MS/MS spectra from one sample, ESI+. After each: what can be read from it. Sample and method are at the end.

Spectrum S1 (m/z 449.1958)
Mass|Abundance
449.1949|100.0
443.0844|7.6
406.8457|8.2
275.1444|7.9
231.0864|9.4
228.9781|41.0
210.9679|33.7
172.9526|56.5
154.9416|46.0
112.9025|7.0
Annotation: Not annotated. tR 371 s.

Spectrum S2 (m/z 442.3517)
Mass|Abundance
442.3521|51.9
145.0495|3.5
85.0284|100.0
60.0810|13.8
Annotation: Lipid: CAR 18:1;O (C25H47NO5, [M+H]+). tR 371 s.
Peak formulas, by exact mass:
m/z 442.3521 precursor
m/z 85.0284 C4H5O2+
m/z 60.0810 C3H10N+

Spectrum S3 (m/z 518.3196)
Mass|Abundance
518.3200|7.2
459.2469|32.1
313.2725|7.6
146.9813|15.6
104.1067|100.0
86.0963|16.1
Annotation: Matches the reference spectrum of LPC 16:0: C24H50NO7P, ion [M+Na]+. (lysophosphatidylcholine). tR 373 s.
Peak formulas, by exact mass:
m/z 518.3200 precursor
m/z 459.2469 C21H41NaO7P+ loss of C3H9N
m/z 313.2725 C19H37O3+
m/z 146.9813 C2H5NaO4P+
m/z 104.1067 C5H14NO+
m/z 86.0963 C5H12N+

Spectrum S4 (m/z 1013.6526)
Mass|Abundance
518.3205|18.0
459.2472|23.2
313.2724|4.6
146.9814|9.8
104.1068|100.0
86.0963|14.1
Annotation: The ion is C48H100N2NaO14P2+. Likely class: Glycerophospholipids. tR 374 s.
Peak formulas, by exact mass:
m/z 518.3205 C24H50NNaO7P+
m/z 313.2724 C19H37O3+
m/z 146.9814 C2H5NaO4P+
m/z 104.1068 C5H14NO+
m/z 86.0963 C5H12N+

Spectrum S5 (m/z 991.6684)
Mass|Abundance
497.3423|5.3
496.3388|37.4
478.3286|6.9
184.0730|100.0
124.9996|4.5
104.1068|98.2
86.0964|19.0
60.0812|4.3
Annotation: The ion is C48H101N2O14P2+. Likely class: Glycerophospholipids. tR 374 s.
Peak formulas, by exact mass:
m/z 496.3388 C24H51NO7P+
m/z 478.3286 C24H49NO6P+
m/z 184.0730 C5H15NO4P+
m/z 124.9996 C2H6O4P+
m/z 104.1068 C5H14NO+
m/z 86.0964 C5H12N+
m/z 60.0812 C3H10N+

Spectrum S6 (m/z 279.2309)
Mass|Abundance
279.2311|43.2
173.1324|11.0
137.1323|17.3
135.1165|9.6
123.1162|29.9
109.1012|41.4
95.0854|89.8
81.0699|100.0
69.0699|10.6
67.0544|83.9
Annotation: The ion is C18H31O2+. Likely class: Fatty Acyls. tR 380 s.
Peak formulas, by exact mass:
m/z 279.2311 precursor
m/z 137.1323 C10H17+
m/z 135.1165 C10H15+
m/z 123.1162 C9H15+
m/z 109.1012 C8H13+
m/z 95.0854 C7H11+
m/z 81.0699 C6H9+
m/z 69.0699 C5H9+
m/z 67.0544 C5H7+

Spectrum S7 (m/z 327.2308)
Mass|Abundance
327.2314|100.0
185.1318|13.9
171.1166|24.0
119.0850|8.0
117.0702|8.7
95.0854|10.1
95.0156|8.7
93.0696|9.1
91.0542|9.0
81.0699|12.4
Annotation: The ion is C22H31O2+. tR 380 s.
Candidates, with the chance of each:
11% C#CC1(OC(C)=O)CCC2C3CCC4=CCCCC4C3CCC21C as [M+H]+
4% Metenolone acetate, CC(=O)OC1CCC2C3CCC4CC(=O)C=C(C)C4(C)C3CCC12C as [M+H-H2O]+
3% Anordiol, C#CC1(O)CC2CCC3C(CCC4(C)C3CCC4(O)C#C)C2(C)C1 as [M+H]+
3% Zooxanthellactone, CCC=CCC=CCC=CCC=CCC=CC=CC1CCC(=O)O1 as [M+H]+
79% none of these
Peak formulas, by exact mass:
m/z 327.2314 precursor
m/z 185.1318 C14H17+
m/z 171.1166 C13H15+
m/z 119.0850 C9H11+
m/z 117.0702 C9H9+
m/z 95.0854 C7H11+
m/z 93.0696 C7H9+
m/z 91.0542 C7H7+
m/z 81.0699 C6H9+

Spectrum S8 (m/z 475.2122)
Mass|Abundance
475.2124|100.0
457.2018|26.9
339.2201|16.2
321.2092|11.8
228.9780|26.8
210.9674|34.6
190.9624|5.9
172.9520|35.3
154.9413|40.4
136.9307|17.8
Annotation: No confident match or formula. tR 380 s.

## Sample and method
Species: Mus musculus
Instrument: Q Exactive
Study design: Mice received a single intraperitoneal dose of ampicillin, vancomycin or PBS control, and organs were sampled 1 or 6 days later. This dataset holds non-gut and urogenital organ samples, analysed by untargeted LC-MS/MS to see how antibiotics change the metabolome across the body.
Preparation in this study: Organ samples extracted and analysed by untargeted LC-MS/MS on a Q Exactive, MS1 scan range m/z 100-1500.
This injection: sex: female; material: brain
Study: ABX 3D Mouse Plates 22-28
Keywords: 3DMouse
Accession: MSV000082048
